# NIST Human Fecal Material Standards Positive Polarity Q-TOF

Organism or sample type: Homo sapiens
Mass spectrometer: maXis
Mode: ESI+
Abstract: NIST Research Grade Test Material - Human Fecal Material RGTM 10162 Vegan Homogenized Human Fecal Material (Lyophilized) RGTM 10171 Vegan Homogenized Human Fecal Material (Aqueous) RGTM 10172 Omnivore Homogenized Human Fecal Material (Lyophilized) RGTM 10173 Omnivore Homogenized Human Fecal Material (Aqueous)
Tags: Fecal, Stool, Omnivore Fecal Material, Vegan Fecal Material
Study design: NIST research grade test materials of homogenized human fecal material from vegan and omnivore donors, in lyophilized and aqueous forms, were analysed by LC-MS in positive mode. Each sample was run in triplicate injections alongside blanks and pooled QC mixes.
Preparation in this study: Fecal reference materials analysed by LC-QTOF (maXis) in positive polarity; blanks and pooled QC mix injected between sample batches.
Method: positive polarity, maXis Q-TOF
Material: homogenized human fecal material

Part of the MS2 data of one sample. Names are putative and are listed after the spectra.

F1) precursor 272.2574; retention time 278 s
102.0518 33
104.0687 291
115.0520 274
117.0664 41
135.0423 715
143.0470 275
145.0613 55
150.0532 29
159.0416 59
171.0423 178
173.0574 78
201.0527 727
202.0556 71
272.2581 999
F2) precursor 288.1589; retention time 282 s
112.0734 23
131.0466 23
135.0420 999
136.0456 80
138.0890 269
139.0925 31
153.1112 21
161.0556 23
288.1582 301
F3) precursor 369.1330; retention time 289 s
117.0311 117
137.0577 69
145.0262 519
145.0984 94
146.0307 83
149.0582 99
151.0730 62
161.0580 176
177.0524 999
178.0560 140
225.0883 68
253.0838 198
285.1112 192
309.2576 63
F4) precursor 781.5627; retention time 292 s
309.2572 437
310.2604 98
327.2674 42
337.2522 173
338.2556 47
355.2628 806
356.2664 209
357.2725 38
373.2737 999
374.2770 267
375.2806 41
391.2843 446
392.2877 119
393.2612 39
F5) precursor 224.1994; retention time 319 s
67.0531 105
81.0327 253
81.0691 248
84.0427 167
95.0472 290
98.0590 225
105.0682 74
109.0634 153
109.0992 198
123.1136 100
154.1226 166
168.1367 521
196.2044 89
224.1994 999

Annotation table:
F1 (272.2574): Unknown.
F2 (288.1589): Peaks explained: 138.0890 C8H12NO+, 135.0420 C8H7O2+, 131.0466 C9H7O+. [M+H]+, C17H21NO3, O=C(C=CCCc1ccc2c(c1)OCO2)N1CCCCC1, Piperanine [level 2] A positional isomer or stereoisomer could give the same spectrum. Compound class: Benzodioxoles.
F3 (369.1330): Diagnostic: 177.0524 feruloyl acylium. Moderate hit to curcumin, O(C)c1cc(C=CC(=O)CC(=O)C=Cc2ccc(O)c(OC)c2)ccc1O; C21H20O6 as [M+H]+. The formula is firmer than the structure. Could also be COc1cc(C=CC(=O)C=C(O)C=Cc2ccc(O)c(OC)c2)ccc1O. Belongs to Phenylpropanoids and polyketides > Diarylheptanoids.
F4 (781.5627): Main product ions: 391.2843 C24H39O4+, 373.2737 C24H37O3+, 355.2628 C24H35O2+. Composition C48H77O8+; not identified further. Class: Steroids and steroid derivatives. Estimated probability 1.00.
F5 (224.1994): The precursor loses C4H8 (butene) to 168.1367. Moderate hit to Pellitorine, C(=CC=CC(O)=NCC(C)C)CCCCC; C14H25NO as [M+H]+. The formula is firmer than the structure. Could also be FA 10:2 amide of isobutylamine. Belongs to Fatty Acyls.
